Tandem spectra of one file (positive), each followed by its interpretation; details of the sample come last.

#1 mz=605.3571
89.061   77; 117.088   29; 133.086   86 = C6H13O3+; 155.183   23; 177.111   102 = C8H17O4+; 195.123   26; 221.136   34; 243.230   85 = C15H31O2+; 257.067   46 = C8H17O7S+; 283.179   28; 287.259   42; 327.206   28; 355.212   30; 371.228   109; 481.366   25; 525.399   1000 = C27H57O9+ (SO3 lost); 526.405   306; 527.410   65
Result: Ion C27H57O12S+, likely [M+H]+ of C27H56O12S; structure open. Class: Organic sulfuric acids and derivatives. Observed at 5.8 min.
Ranked candidates for C27H56O12S [M+H]+: CCCCCCCCCCCOCCOCCOCCOCCOCCOCCOCCOCCOS(=O)(=O)O (in silico) 0.22; something else 0.78

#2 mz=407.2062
327.251   1000 = C17H36NaO4+ (SO3 lost); 328.253   184; 407.207   153 = precursor
Result: Ion C17H36NaO7S+, likely [M+Na]+ of C17H36O7S; structure open. Class: Organic sulfuric acids and derivatives. Observed at 5.5 min.
Ranked candidates for C17H36O7S [M+Na]+: 2-[2-(2-undecoxyethoxy)ethoxy]ethyl hydrogen sulfate, CCCCCCCCCCCOCCOCCOCCOS(=O)(=O)O 0.45; something else 0.55

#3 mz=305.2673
85.099   33; 89.058   339; 91.053   34; 97.101   130 = C7H13+; 99.115   64 = C7H15+; 133.084   278; 134.086   59; 151.095   1000 = C6H15O4+ (C11H22 lost); 152.099   61; 155.179   96 = C11H23+ (C6H14O4 lost); 173.088   33; 175.109   35; 191.105   33; 208.132   37; 243.229   41 = C15H31O2+ (C2H6O2 lost); 244.225   46; 259.174   33; 305.265   724 = precursor
Result: Ion C17H37O4+, likely [M+H]+ of C17H36O4; structure open. Class: Organooxygen compounds. Observed at 5.6 min.
Ranked candidates for C17H36O4 [M+H]+: 2-[2-(2-undecoxyethoxy)ethoxy]ethanol, CCCCCCCCCCCOCCOCCOCCO 0.58; something else 0.42

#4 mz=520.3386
104.105   144 = C5H14NO+; 133.085   162; 177.112   108; 184.072   828 = C5H15NO4P+; 185.070   45; 243.231   88 = C15H31O2+; 283.173   148; 284.181   45; 287.256   68 = C17H35O3+; 437.345   652; 438.350   553; 439.353   120; 502.334   52; 517.241   150; 517.298   219; 518.243   104; 518.300   182; 520.337   1000 = precursor
Result: LPC 18:2, C26H50NO7P, [M+H]+; lysophosphatidylcholine by its class-specific fragments. Observed at 5.7 min.

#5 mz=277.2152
95.085   106 = C7H11+ (C11H18O2 lost); 109.099   105 = C8H13+ (C10H16O2 lost); 121.101   221 = C9H13+ (C9H16O2 lost); 123.116   178 = C9H15+ (C9H14O2 lost); 135.116   71 = C10H15+ (C8H14O2 lost); 137.096   227 = C9H13O+ (C9H16O lost); 161.129   48; 187.143   51; 203.150   79; 213.167   87; 221.111   81; 221.157   54; 236.131   146; 243.197   70; 249.126   116; 258.207   73; 259.169   62; 277.215   1000 = precursor
Result: Ion formula C18H29O2+; adduct and structure open. Observed at 5.6 min.

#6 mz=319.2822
89.059   300; 97.100   62 = C7H13+; 99.115   137 = C7H15+; 107.068   79 = C4H11O3+; 111.117   54 = C8H15+; 133.047   70; 133.085   498; 134.094   53; 151.095   1000 = C6H15O4+ (C12H24 lost); 191.179   58; 207.202   52; 213.226   224; 225.162   68; 258.250   57; 301.232   64; 301.251   84; 317.166   52; 319.283   461 = precursor
Result: Ion formula C18H39O4+; adduct and structure open. Class: Organooxygen compounds. Observed at 5.8 min.

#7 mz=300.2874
95.086   76; 111.113   196; 118.056   96; 147.112   121; 150.090   73; 189.127   94; 203.139   64; 226.214   314 = C14H28NO+ (C4H10O lost); 245.219   70; 252.278   43; 257.253   135; 264.259   86; 265.248   123; 281.258   70; 282.177   80; 282.276   997 = C18H36NO+ (H2O lost); 283.276   218; 300.289   1000 = precursor
Result: Ion formula C18H38NO2+; adduct and structure open. Observed at 5.6 min.

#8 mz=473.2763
89.058   39; 133.084   79 = C6H13O3+; 137.131   12; 155.179   15; 177.111   50 = C8H17O4+; 221.136   12; 239.147   165 = C10H23O6+; 240.152   10; 243.229   45 = C15H31O2+; 393.319   1000 = C21H45O6+ (SO3 lost); 394.323   236; 395.326   27; 473.273   15 = precursor
Result: Ion C21H45O9S+, likely [M+H]+ of C21H44O9S; structure open. Class: Organic sulfuric acids and derivatives. Observed at 5.7 min.
Ranked candidates for C21H44O9S [M+H]+: CCCCCCCCCCCOCCOCCOCCOCCOCCOS(=O)(=O)O (in silico) 0.20; something else 0.80

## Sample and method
Organism: Homo sapiens
Acquired on: maXis
Preparation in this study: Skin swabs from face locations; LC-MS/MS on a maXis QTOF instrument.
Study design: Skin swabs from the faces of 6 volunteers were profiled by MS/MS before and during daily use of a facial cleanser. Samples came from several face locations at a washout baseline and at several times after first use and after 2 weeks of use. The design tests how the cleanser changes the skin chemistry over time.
Treatment: Colgate facial cleanser
Time: day 1, 0 hours after first use
Material: facial skin swab
Title: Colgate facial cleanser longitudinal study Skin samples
